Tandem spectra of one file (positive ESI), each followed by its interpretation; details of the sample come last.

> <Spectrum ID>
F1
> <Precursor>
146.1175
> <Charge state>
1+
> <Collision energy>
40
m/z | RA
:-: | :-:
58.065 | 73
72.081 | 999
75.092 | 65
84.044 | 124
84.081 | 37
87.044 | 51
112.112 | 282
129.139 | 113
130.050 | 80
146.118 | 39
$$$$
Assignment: Ion formula C7H16NO2+; adduct and structure open. RT 10.6 min.
Fragment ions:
- m/z 58.065 C3H8N+ (loss of C4H8O2)
- m/z 72.081 C4H10N+ (loss of C3H6O2)
- m/z 84.044 C4H6NO+ (loss of C3H10O)
- m/z 87.044 C4H7O2+ (loss of C3H9N)
- m/z 146.118 C7H16NO2+ precursor

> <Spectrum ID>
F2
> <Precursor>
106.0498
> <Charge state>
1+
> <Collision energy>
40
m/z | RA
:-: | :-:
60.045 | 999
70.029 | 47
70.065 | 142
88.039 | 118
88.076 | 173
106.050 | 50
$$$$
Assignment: Likely formula C3H7NO3 ([M+H]+, ion C3H8NO3+). RT 10.7 min.
Fragment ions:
- m/z 60.045 C2H6NO+ (loss of CH2O2)
- m/z 70.029 C3H4NO+ (loss of 2 H2O)
- m/z 88.039 C3H6NO2+ (loss of H2O)
- m/z 106.050 C3H8NO3+ precursor
Structure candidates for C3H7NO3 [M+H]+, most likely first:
- SERINE, NC(CO)C(=O)O (0.40)
- not listed (0.60)

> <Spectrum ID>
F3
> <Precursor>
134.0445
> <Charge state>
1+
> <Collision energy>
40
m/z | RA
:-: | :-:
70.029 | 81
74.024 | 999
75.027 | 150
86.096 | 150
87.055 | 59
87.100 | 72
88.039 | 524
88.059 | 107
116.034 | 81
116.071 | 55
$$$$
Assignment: Aspartic acid, NC(CC(=O)O)C(=O)O; C4H7NO4, [M+H]+. No standard was run. Likely class: Carboxylic acids and derivatives. RT 10.8 min.
Fragment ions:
- m/z 70.029 C3H4NO+ (loss of CH2O2 + H2O)
- m/z 74.024 C2H4NO2+ (loss of C2H4O2)
- m/z 88.039 C3H6NO2+ (loss of CH2O2)
- m/z 116.034 C4H6NO3+ (loss of H2O)
Structure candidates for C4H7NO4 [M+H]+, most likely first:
- Aspartic acid, NC(CC(=O)O)C(=O)O (0.92)
- not listed (0.08)

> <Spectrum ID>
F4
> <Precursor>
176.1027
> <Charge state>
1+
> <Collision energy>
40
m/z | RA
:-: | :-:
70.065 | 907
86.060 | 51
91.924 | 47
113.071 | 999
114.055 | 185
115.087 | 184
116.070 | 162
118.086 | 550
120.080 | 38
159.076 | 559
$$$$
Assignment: C6H13N3O3, seen as [M+H]+. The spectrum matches Citrulline, NC(=O)NCCCC(N)C(=O)O (MSI level 2). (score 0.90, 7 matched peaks). RT 10.9 min.
Fragment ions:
- m/z 70.065 C4H8N+
- m/z 86.060 C4H8NO+ (loss of C2H6N2O2)
- m/z 113.071 C5H9N2O+ (loss of CH5NO2)
- m/z 114.055 C5H8NO2+ (loss of CH6N2O)
- m/z 115.087 C5H11N2O+ (loss of CH3NO2)
- m/z 116.070 C5H10NO2+ (loss of CH4N2O)
- m/z 118.086 C5H12NO2+ (loss of CH2N2O)
- m/z 159.076 C6H11N2O3+ (loss of NH3)

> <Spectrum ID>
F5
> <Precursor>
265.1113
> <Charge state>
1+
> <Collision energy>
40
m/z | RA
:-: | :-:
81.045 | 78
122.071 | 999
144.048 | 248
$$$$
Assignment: Ion formula C12H17N4OS+; adduct and structure open. RT 11.3 min.
Fragment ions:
- m/z 81.045 C4H5N2+
- m/z 122.071 C6H8N3+
- m/z 144.048 C6H10NOS+

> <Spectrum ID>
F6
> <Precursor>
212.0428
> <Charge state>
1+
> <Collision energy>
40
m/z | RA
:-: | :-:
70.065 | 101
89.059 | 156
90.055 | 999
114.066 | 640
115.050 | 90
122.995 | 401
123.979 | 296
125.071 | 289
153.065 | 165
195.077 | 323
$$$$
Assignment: Tentative: Phosphocreatine (C4H10N3O5P, [M+H]+), N(C(=N)N(C)CC(=O)O)P(=O)(O)O, or a close isomer. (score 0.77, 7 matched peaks). RT 11.4 min.
Fragment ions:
- m/z 90.055 C3H8NO2+
- m/z 114.066 C4H8N3O+ (loss of H3PO4)
- m/z 115.050 C4H7N2O2+ (loss of H4NO3P)
- m/z 123.979 CH3NO4P+ (loss of C3H8N2O)

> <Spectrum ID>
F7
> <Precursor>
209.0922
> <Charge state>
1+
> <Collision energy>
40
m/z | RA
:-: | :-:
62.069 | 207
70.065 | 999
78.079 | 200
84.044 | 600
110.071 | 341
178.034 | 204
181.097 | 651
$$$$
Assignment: Ion formula C10H13N2O3+; adduct and structure open. RT 12.0 min.
Fragment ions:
- m/z 70.065 C4H8N+
- m/z 84.044 C4H6NO+
- m/z 181.097 C9H13N2O2+ (loss of CO)
Structure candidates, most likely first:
- 1,7-diazatricyclo[7.3.0.03,7]dodecane-2,6,8-trione, O=C1C2CCC(=O)N2C(=O)C2CCCN12 as [M+H]+ (0.21)
- Cyclo(Pro-Glu), O=C(O)CCC1NC(=O)C2CCCN2C1=O as [M+H-H2O]+ (0.10)
- PyroGlu-Pro, O=C1CCC(C(=O)N2CCCC2C(=O)O)N1 as [M+H-H2O]+ (0.06)
- not listed (0.63)

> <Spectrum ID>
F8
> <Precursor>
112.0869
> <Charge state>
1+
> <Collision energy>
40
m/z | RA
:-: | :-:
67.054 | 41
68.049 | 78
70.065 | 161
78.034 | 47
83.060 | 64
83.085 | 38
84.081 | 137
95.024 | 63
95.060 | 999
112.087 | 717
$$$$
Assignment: Ion formula C5H10N3+; adduct and structure open. RT 12.8 min.
Fragment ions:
- m/z 68.049 C4H6N+ (loss of CH4N2)
- m/z 70.065 C4H8N+ (loss of CH2N2)
- m/z 83.060 C4H7N2+ (loss of CH3N)
- m/z 95.060 C5H7N2+ (loss of NH3)
- m/z 112.087 C5H10N3+ precursor

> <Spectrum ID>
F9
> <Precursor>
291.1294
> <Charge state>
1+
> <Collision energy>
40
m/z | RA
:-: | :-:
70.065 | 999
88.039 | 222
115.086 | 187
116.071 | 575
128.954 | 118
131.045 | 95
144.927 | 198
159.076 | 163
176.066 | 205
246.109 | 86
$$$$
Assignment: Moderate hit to Argininosuccinic acid, N=C(NCCCC(N)C(=O)O)NC(CC(=O)O)C(=O)O; C10H18N4O6 as [M+H]+. The formula is firmer than the structure. RT 12.8 min.
Fragment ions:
- m/z 70.065 C4H8N+
- m/z 88.039 C3H6NO2+
- m/z 115.086 C5H11N2O+
- m/z 116.071 C5H10NO2+
- m/z 131.045 C4H7N2O3+
- m/z 159.076 C6H11N2O3+
- m/z 176.066 C5H10N3O4+
- m/z 246.109 C9H16N3O5+ (loss of CH3NO)

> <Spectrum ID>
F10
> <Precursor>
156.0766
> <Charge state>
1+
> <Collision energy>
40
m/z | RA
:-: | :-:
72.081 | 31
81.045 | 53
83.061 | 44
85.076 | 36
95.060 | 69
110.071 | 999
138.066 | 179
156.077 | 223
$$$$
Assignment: histidine, NC(Cc1c[nH]cn1)C(=O)O; C6H9N3O2, [M+H]+. No standard was run. RT 13.2 min.
Fragment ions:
- m/z 81.045 C4H5N2+ (loss of C2H5NO2)
- m/z 83.061 C4H7N2+ (loss of C2H3NO2)
- m/z 95.060 C5H7N2+ (loss of CH3NO2)
- m/z 110.071 C5H8N3+ histidine immonium
- m/z 138.066 C6H8N3O+ (loss of H2O)
- m/z 156.077 C6H10N3O2+ precursor
Structure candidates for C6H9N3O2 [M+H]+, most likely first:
- histidine, NC(Cc1c[nH]cn1)C(=O)O (0.90)
- not listed (0.10)

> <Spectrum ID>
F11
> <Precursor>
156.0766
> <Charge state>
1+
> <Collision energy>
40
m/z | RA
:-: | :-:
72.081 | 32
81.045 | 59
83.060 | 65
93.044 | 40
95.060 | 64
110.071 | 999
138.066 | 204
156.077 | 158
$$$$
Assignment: [M+H]+, C6H9N3O2, NC(Cc1c[nH]cn1)C(=O)O, histidine [level 2]. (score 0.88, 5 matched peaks). RT 13.6 min.
Fragment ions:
- m/z 83.060 C4H7N2+ (loss of C2H3NO2)
- m/z 93.044 C5H5N2+ (loss of CH5NO2)
- m/z 95.060 C5H7N2+ (loss of CH3NO2)
- m/z 110.071 C5H8N3+ histidine immonium
- m/z 156.077 C6H10N3O2+ precursor

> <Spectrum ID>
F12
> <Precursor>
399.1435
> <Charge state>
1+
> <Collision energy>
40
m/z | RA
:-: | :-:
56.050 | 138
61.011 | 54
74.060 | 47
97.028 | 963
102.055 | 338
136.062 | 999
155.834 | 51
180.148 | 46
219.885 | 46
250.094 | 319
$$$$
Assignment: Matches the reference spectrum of S-adenosyl-L-methionine. Formula C15H22N6O5S, ion [M+H]+, structure C[S+](CCC(N)C(=O)[O-])CC1OC(n2cnc3c(N)ncnc32)C(O)C1O. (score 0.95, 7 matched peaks). RT 15.4 min.
Fragment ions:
- m/z 56.050 C3H6N+
- m/z 61.011 C2H5S+
- m/z 74.060 C3H8NO+
- m/z 97.028 C5H5O2+
- m/z 102.055 C4H8NO2+
- m/z 136.062 C5H6N5+ protonated adenine
- m/z 250.094 C10H12N5O3+

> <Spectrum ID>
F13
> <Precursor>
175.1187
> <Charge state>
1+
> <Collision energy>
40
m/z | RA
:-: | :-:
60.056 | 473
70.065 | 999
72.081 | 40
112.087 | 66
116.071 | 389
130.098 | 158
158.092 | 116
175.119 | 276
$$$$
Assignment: C6H14N4O2, seen as [M+H]+. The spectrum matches Arginine, N=C(N)NCCCC(N)C(=O)O (MSI level 2). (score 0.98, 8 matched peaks). RT 17.1 min.
Fragment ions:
- m/z 70.065 C4H8N+
- m/z 72.081 C4H10N+
- m/z 112.087 C5H10N3+ (loss of CH5NO2)
- m/z 116.071 C5H10NO2+ (loss of CH5N3)
- m/z 130.098 C5H12N3O+ (loss of CH3NO)
- m/z 158.092 C6H12N3O2+ (loss of NH3)
- m/z 175.119 C6H15N4O2+ precursor

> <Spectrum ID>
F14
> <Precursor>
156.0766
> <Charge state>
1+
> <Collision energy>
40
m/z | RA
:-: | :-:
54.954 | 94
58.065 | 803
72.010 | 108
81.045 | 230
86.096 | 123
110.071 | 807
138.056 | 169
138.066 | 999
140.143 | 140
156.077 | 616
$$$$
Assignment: Likely formula C6H9N3O2 ([M+H]+, ion C6H10N3O2+). RT 18.1 min.
Fragment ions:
- m/z 58.065 C3H8N+ (loss of C3H2N2O2)
- m/z 81.045 C4H5N2+ (loss of C2H5NO2)
- m/z 110.071 C5H8N3+ (loss of CH2O2)
- m/z 138.066 C6H8N3O+ (loss of H2O)
- m/z 156.077 C6H10N3O2+ precursor

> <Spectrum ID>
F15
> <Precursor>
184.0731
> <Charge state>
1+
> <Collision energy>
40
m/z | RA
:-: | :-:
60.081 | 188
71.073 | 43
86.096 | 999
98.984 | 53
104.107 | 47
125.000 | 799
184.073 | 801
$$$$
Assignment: Ion formula C5H15NO4P+; adduct and structure open. RT 18.4 min.
Fragment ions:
- m/z 60.081 C3H10N+
- m/z 86.096 C5H12N+ (loss of H3PO4)
- m/z 98.984 H4O4P+ (loss of C5H11N)
- m/z 104.107 C5H14NO+ (loss of HPO3)
- m/z 125.000 C2H6O4P+ (loss of C3H9N)
- m/z 184.073 C5H15NO4P+ precursor

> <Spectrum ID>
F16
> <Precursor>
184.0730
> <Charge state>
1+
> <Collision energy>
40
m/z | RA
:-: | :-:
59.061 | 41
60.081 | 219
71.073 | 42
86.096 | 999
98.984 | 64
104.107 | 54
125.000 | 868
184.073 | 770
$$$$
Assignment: Ion formula C5H15NO4P+; adduct and structure open. RT 20.2 min.
Fragment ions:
- m/z 60.081 C3H10N+
- m/z 86.096 C5H12N+ (loss of H3PO4)
- m/z 98.984 H4O4P+ (loss of C5H11N)
- m/z 104.107 C5H14NO+ (loss of HPO3)
- m/z 125.000 C2H6O4P+ (loss of C3H9N)
- m/z 184.073 C5H15NO4P+ precursor

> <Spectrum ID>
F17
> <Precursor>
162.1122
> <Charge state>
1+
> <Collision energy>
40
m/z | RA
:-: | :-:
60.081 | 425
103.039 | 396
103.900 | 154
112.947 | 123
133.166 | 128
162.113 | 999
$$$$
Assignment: Ion formula C7H16NO3+; adduct and structure open. RT 20.5 min.
Fragment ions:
- m/z 60.081 C3H10N+
- m/z 103.039 C4H7O3+ (loss of C3H9N)
- m/z 162.113 C7H16NO3+ precursor

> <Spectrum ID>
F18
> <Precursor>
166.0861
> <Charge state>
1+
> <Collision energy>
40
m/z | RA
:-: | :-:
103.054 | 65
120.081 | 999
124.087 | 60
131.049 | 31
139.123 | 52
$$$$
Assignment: Ion formula C9H12NO2+; adduct and structure open. RT 20.9 min.
Fragment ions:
- m/z 103.054 C8H7+ (loss of CH5NO2)
- m/z 120.081 C8H10N+ (loss of CH2O2)

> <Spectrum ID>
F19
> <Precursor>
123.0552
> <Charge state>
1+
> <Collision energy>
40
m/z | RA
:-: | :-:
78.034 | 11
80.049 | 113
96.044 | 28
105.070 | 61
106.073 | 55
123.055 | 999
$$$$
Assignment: Likely formula C6H6N2O ([M+H]+, ion C6H7N2O+). RT 22.2 min.
Fragment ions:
- m/z 78.034 C5H4N+ (loss of CH3NO)
- m/z 80.049 C5H6N+ (loss of HNCO)
- m/z 96.044 C5H6NO+ (loss of HCN)
- m/z 123.055 C6H7N2O+ precursor
Structure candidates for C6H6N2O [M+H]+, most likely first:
- Nicotinamide, NC(=O)c1cccnc1 (0.48)
- Isonicotinamide, NC(=O)c1ccncc1 (0.20)
- 4H-pyrrolo[1,2-e][1,2,5]oxadiazine, C1=NOc2cccn2C1 (0.04)
- not listed (0.28)

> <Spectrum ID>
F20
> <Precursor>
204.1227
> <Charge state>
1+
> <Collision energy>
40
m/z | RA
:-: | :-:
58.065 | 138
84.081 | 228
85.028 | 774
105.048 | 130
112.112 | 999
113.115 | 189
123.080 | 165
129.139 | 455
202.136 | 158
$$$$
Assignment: Ion formula C9H18NO4+; adduct and structure open. RT 24.5 min.
Fragment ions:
- m/z 58.065 C3H8N+
- m/z 84.081 C5H10N+
- m/z 85.028 C4H5O2+
- m/z 112.112 C7H14N+ (loss of C2H4O4)
- m/z 123.080 C8H11O+ (loss of CH7NO3)

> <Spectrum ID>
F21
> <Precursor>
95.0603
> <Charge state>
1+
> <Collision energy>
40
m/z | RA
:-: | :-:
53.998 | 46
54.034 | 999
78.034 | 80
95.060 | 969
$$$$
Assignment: Ion formula C5H7N2+; adduct and structure open. RT 25.0 min.
Fragment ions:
- m/z 54.034 C3H4N+ (loss of C2H3N)
- m/z 78.034 C5H4N+ (loss of NH3)
- m/z 95.060 C5H7N2+ precursor

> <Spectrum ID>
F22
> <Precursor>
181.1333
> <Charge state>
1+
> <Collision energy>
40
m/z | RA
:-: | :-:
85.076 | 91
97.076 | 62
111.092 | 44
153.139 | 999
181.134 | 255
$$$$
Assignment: Ion formula C10H17N2O+; adduct and structure open. RT 25.0 min.
Fragment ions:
- m/z 85.076 C4H9N2+ (loss of C6H8O)
- m/z 97.076 C5H9N2+ (loss of C5H8O)
- m/z 111.092 C6H11N2+ (loss of C4H6O)
- m/z 153.139 C9H17N2+ (loss of CO)
- m/z 181.134 C10H17N2O+ precursor
Structure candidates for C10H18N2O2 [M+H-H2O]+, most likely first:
- 2-(3-cyanopropylamino)-4-methylpentanoic acid, CC(C)CC(NCCCC#N)C(=O)O (0.28)
- not listed (0.72)

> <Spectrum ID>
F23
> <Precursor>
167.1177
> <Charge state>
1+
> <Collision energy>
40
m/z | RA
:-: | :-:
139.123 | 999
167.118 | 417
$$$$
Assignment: Ion formula C9H15N2O+; adduct and structure open. RT 25.0 min.
Fragment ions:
- m/z 139.123 C8H15N2+ (loss of CO)
- m/z 167.118 C9H15N2O+ precursor

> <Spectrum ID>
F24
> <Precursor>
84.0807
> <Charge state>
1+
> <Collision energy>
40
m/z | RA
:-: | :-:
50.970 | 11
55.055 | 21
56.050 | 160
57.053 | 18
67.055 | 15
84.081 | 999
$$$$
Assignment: Ion formula C5H10N+; adduct and structure open. RT 25.1 min.
Fragment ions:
- m/z 55.055 C4H7+ (loss of CH3N)
- m/z 56.050 C3H6N+ (loss of C2H4)
- m/z 67.055 C5H7+ (loss of NH3)
- m/z 84.081 C5H10N+ precursor
Structure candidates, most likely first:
- Prolinol, OCC1CCCN1 as [M+H-H2O]+ (0.26)
- piperidin-3-ol, OC1CCCNC1 as [M+H-H2O]+ (0.10)
- Tetrahydropyridine, C1=CNCCC1 as [M+H]+ (0.05)
- not listed (0.59)

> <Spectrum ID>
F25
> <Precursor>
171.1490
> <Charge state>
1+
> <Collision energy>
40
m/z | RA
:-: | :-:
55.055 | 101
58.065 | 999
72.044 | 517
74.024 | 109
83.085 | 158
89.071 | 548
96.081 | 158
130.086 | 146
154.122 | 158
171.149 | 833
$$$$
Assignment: Likely formula C9H18N2O ([M+H]+, ion C9H19N2O+). RT 25.1 min.
Fragment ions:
- m/z 55.055 C4H7+
- m/z 58.065 C3H8N+
- m/z 72.044 C3H6NO+ (loss of C6H13N)
- m/z 83.085 C6H11+ (loss of C3H8N2O)
- m/z 89.071 C3H9N2O+ (loss of C6H10)
- m/z 96.081 C6H10N+ (loss of C3H9NO)
- m/z 154.122 C9H16NO+ (loss of NH3)
- m/z 171.149 C9H19N2O+ precursor
Structure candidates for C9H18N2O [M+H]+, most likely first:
- CC1(C)CC(=NO)CC(C)(C)N1 (0.10)
- not listed (0.90)

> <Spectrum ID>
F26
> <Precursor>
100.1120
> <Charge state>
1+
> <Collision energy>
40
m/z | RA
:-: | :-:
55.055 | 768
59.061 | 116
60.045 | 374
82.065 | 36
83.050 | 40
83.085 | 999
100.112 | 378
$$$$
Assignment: Ion formula C6H14N+; adduct and structure open. RT 25.1 min.
Fragment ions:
- m/z 55.055 C4H7+ (loss of C2H7N)
- m/z 83.085 C6H11+ (loss of NH3)
- m/z 100.112 C6H14N+ precursor

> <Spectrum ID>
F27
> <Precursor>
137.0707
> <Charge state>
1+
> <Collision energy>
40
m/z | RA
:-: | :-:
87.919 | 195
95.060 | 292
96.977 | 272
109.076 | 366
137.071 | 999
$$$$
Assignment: Ion formula C7H9N2O+; adduct and structure open. RT 25.2 min.
Fragment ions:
- m/z 95.060 C5H7N2+ (loss of C2H2O)
- m/z 109.076 C6H9N2+ (loss of CO)
- m/z 137.071 C7H9N2O+ precursor

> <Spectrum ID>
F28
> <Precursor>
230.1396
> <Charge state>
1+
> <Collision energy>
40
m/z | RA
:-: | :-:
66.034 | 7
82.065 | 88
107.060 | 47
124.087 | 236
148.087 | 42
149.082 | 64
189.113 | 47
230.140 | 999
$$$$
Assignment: Ion formula C12H16N5+; adduct and structure open. RT 25.3 min.
Fragment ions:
- m/z 82.065 C5H8N+
- m/z 107.060 C6H7N2+
- m/z 124.087 C6H10N3+
- m/z 148.087 C8H10N3+ (loss of C4H6N2)
- m/z 149.082 C7H9N4+ (loss of C5H7N)
- m/z 189.113 C10H13N4+ (loss of C2H3N)
- m/z 230.140 C12H16N5+ precursor

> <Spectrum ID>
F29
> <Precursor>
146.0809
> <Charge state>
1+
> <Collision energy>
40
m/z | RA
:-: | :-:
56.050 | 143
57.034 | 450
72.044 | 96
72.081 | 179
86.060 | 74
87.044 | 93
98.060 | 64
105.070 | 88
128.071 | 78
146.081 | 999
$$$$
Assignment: Likely formula C6H11NO3 ([M+H]+, ion C6H12NO3+). RT 25.4 min.
Fragment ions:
- m/z 56.050 C3H6N+ (loss of C3H6O3)
- m/z 57.034 C3H5O+ (loss of C3H7NO2)
- m/z 72.044 C3H6NO+ (loss of C3H6O2)
- m/z 72.081 C4H10N+ (loss of C2H2O3)
- m/z 86.060 C4H8NO+ (loss of C2H4O2)
- m/z 87.044 C4H7O2+ (loss of C2H5NO)
- m/z 98.060 C5H8NO+ (loss of CH4O2)
- m/z 128.071 C6H10NO2+ (loss of H2O)
- m/z 146.081 C6H12NO3+ precursor

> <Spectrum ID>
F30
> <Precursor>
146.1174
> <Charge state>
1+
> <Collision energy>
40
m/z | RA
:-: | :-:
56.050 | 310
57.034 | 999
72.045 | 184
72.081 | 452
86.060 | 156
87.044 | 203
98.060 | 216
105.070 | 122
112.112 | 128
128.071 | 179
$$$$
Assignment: Ion formula C7H16NO2+; adduct and structure open. RT 25.5 min.
Fragment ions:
- m/z 56.050 C3H6N+ (loss of C4H10O2)
- m/z 57.034 C3H5O+ (loss of C4H11NO)
- m/z 72.045 C3H6NO+ (loss of C4H10O)
- m/z 72.081 C4H10N+ (loss of C3H6O2)
- m/z 86.060 C4H8NO+ (loss of C3H8O)
- m/z 87.044 C4H7O2+ (loss of C3H9N)
- m/z 98.060 C5H8NO+ (loss of C2H8O)

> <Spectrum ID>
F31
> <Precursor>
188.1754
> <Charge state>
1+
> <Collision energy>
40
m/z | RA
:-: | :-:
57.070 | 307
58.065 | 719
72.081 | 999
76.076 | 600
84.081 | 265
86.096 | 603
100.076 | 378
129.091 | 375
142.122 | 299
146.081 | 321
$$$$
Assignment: Ion formula C9H22N3O+; adduct and structure open. RT 25.5 min.
Fragment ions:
- m/z 57.070 C4H9+
- m/z 58.065 C3H8N+
- m/z 72.081 C4H10N+
- m/z 76.076 C3H10NO+
- m/z 84.081 C5H10N+
- m/z 86.096 C5H12N+
- m/z 100.076 C5H10NO+ (loss of C4H12N2)
- m/z 142.122 C8H16NO+ (loss of CH6N2)

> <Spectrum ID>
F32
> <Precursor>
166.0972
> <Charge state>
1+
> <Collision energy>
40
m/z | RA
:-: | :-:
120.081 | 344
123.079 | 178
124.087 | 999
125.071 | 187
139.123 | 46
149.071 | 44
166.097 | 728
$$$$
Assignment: Likely formula C8H11N3O ([M+H]+, ion C8H12N3O+). RT 25.5 min.
Fragment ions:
- m/z 123.079 C6H9N3+•
- m/z 124.087 C6H10N3+ (loss of C2H2O)
- m/z 125.071 C6H9N2O+ (loss of C2H3N)
- m/z 149.071 C8H9N2O+ (loss of NH3)
- m/z 166.097 C8H12N3O+ precursor

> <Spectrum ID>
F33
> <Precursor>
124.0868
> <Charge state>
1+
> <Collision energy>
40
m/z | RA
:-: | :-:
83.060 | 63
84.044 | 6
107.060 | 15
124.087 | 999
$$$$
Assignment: Ion formula C6H10N3+; adduct and structure open. RT 25.6 min.
Fragment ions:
- m/z 83.060 C4H7N2+ (loss of C2H3N)
- m/z 107.060 C6H7N2+ (loss of NH3)
- m/z 124.087 C6H10N3+ precursor

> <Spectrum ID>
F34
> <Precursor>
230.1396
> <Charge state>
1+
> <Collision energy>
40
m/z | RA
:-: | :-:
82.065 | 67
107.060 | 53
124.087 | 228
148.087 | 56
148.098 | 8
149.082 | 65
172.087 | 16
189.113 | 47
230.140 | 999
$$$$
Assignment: Ion formula C12H16N5+; adduct and structure open. RT 25.6 min.
Fragment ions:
- m/z 82.065 C5H8N+
- m/z 107.060 C6H7N2+
- m/z 124.087 C6H10N3+
- m/z 148.087 C8H10N3+ (loss of C4H6N2)
- m/z 149.082 C7H9N4+ (loss of C5H7N)
- m/z 172.087 C10H10N3+ (loss of C2H6N2)
- m/z 189.113 C10H13N4+ (loss of C2H3N)
- m/z 230.140 C12H16N5+ precursor

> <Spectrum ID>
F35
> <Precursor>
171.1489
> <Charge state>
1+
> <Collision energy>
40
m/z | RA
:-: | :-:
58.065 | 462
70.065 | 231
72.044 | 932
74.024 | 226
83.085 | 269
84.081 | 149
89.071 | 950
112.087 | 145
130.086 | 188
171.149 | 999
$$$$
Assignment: Likely formula C9H18N2O ([M+H]+, ion C9H19N2O+). RT 25.7 min.
Fragment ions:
- m/z 58.065 C3H8N+
- m/z 70.065 C4H8N+
- m/z 72.044 C3H6NO+ (loss of C6H13N)
- m/z 83.085 C6H11+ (loss of C3H8N2O)
- m/z 84.081 C5H10N+ (loss of C4H9NO)
- m/z 89.071 C3H9N2O+ (loss of C6H10)
- m/z 171.149 C9H19N2O+ precursor
Structure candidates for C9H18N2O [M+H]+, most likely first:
- 3-Cyclohexyl-1,1-dimethylurea, CN(C)C(=O)NC1CCCCC1 (0.27)
- not listed (0.73)

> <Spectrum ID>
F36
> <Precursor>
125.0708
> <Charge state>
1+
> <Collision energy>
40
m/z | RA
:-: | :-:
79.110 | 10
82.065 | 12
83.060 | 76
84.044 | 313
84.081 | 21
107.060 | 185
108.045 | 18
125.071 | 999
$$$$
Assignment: Ion formula C6H9N2O+; adduct and structure open. RT 25.8 min.
Fragment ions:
- m/z 83.060 C4H7N2+ (loss of C2H2O)
- m/z 84.044 C4H6NO+ (loss of C2H3N)
- m/z 107.060 C6H7N2+ (loss of H2O)
- m/z 108.045 C6H6NO+ (loss of NH3)
- m/z 125.071 C6H9N2O+ precursor

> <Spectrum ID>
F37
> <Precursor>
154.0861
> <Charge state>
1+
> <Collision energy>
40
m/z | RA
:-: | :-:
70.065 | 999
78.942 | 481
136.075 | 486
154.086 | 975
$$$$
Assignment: Ion formula C8H12NO2+; adduct and structure open. RT 25.8 min.
Fragment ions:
- m/z 70.065 C4H8N+ (loss of C4H4O2)
- m/z 136.075 C8H10NO+ (loss of H2O)
- m/z 154.086 C8H12NO2+ precursor

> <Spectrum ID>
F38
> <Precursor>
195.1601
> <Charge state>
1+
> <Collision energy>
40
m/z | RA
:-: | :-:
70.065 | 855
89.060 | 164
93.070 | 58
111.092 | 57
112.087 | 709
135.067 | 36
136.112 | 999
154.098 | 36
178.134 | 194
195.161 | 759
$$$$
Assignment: Likely formula C10H18N4 ([M+H]+, ion C10H19N4+). RT 25.8 min.
Fragment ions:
- m/z 70.065 C4H8N+
- m/z 93.070 C7H9+
- m/z 111.092 C6H11N2+ (loss of C4H8N2)
- m/z 112.087 C5H10N3+ (loss of C5H9N)
- m/z 136.112 C9H14N+ (loss of CH5N3)
- m/z 178.134 C10H16N3+ (loss of NH3)
- m/z 195.161 C10H19N4+ precursor

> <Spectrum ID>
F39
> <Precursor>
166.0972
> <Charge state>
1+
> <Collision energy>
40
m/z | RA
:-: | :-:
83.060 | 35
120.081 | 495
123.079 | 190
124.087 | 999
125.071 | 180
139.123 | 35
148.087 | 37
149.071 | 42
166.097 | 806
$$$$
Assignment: Likely formula C8H11N3O ([M+H]+, ion C8H12N3O+). RT 25.9 min.
Fragment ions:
- m/z 123.079 C6H9N3+•
- m/z 124.087 C6H10N3+ (loss of C2H2O)
- m/z 125.071 C6H9N2O+ (loss of C2H3N)
- m/z 149.071 C8H9N2O+ (loss of NH3)
- m/z 166.097 C8H12N3O+ precursor

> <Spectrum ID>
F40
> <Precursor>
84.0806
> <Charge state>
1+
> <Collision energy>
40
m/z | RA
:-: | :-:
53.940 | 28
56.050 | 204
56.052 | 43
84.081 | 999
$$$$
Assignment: Ion formula C5H10N+; adduct and structure open. Possibly formed in the source. RT 25.9 min.
Fragment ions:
- m/z 56.050 C3H6N+ (loss of C2H4)
- m/z 84.081 C5H10N+ precursor

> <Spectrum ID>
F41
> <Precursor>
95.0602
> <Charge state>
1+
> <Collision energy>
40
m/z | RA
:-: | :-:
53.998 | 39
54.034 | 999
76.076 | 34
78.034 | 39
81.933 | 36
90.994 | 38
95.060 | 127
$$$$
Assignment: Ion formula C5H7N2+; adduct and structure open. RT 25.9 min.
Fragment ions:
- m/z 54.034 C3H4N+ (loss of C2H3N)
- m/z 95.060 C5H7N2+ precursor

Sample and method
Organism or sample type: Mus musculus
Mass spectrometer: Thermo Q Exactive Orbitrap
Preparation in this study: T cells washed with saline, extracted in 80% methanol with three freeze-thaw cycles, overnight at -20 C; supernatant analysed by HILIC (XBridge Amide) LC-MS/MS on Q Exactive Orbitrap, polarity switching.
Extract: 80% methanol
Material: T cells
Sample: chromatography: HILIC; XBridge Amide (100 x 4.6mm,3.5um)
